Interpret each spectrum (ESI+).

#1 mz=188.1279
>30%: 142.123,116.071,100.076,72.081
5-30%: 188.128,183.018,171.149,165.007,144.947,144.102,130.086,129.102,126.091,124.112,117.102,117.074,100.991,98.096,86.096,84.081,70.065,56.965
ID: Ion C9H18NO3+, likely [M+H]+ of C9H17NO3; structure open. Likely class: Carboxylic acids and derivatives. Estimated probability 0.90. Observed at 20 s.
Assigned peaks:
  70.065: C4H8N+
  72.081: C4H10N+
  84.081: C5H10N+
  86.096: C5H12N+
  98.096: C6H12N+ (loss of C3H6O3)
  100.076: C5H10NO+ (loss of C4H8O2)
  116.071: C5H10NO2+ (loss of C4H8O)
  124.112: C8H14N+ (loss of CH2O2 + H2O)
  126.091: C7H12NO+ (loss of C2H6O2)
  130.086: C6H12NO2+ (loss of C3H6O)
  142.123: C8H16NO+ (loss of CH2O2)
  144.102: C7H14NO2+ (loss of C2H4O)
  188.128: C9H18NO3+ (precursor)

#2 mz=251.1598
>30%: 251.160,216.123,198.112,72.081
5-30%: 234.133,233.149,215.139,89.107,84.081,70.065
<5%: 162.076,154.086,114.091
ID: Ion C10H23N2O5+, likely [M+H]+ of C10H22N2O5; structure open. Estimated probability 1.00. Observed at 19 s.
Assigned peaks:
  70.065: C4H8N+
  72.081: C4H10N+
  84.081: C5H10N+
  89.107: C4H13N2+
  198.112: C10H16NO3+ (loss of 2 H2O + NH3)
  215.139: C10H19N2O3+ (loss of 2 H2O)
  216.123: C10H18NO4+ (loss of H2O + NH3)
  233.149: C10H21N2O4+ (loss of H2O)
  234.133: C10H20NO5+ (loss of NH3)
  251.160: C10H23N2O5+ (precursor)
Candidates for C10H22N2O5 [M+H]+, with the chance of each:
  5% NCCCCNCC(=O)C(O)C(O)C(O)CO (in silico)
  4% NCCCCNC1C(O)OC(CO)C(O)C1O (in silico)
  4% NCCCCNCC1(O)OC(CO)C(O)C1O (in silico)
  3% NCCCCNC(C=O)C(O)C(O)C(O)CO (in silico)
  84% other

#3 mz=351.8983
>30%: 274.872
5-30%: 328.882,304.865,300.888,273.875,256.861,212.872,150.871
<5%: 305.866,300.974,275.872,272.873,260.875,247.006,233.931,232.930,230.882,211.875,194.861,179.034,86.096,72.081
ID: Not annotated. Observed at 20 s.

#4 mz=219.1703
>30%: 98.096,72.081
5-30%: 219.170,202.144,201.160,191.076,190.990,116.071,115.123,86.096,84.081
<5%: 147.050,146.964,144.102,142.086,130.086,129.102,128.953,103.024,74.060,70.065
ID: Composition C10H23N2O3+; not identified further. Estimated probability 0.99. Observed at 20 s.
Assigned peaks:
  72.081: C4H10N+
  74.060: C3H8NO+
  84.081: C5H10N+
  86.096: C5H12N+
  98.096: C6H12N+
  115.123: C6H15N2+
  116.071: C5H10NO2+
  144.102: C7H14NO2+ (loss of C3H9NO)
  201.160: C10H21N2O2+ (loss of H2O)
  202.144: C10H20NO3+ (loss of NH3)
  219.170: C10H23N2O3+ (precursor)

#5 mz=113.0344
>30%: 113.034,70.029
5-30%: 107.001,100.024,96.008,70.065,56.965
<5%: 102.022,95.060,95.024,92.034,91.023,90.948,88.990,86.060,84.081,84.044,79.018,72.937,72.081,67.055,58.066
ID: Ion C4H5N2O2+, likely [M+H]+ of C4H4N2O2; structure open. Estimated probability 0.95. Observed at 21 s.
Assigned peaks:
  70.029: C3H4NO+ (loss of HNCO)
  95.024: C4H3N2O+ (loss of H2O)
  96.008: C4H2NO2+ (loss of NH3)
  113.034: C4H5N2O2+ (precursor)
Candidates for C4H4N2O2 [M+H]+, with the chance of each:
  50% Uracil, O=c1cc[nH]c(=O)[nH]1
  3% 4-iminooxazin-3-one, N=c1cco[nH]c1=O
  47% other

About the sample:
Sample origin: Homo sapiens
Acquired on: Q Exactive
Study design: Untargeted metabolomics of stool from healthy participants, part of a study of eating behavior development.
Extract: ethanol-water (9:1)
Clinical group: healthy
Material: stool
Method: C18 RP-UHPLC, Q Exactive, positive mode
Dataset: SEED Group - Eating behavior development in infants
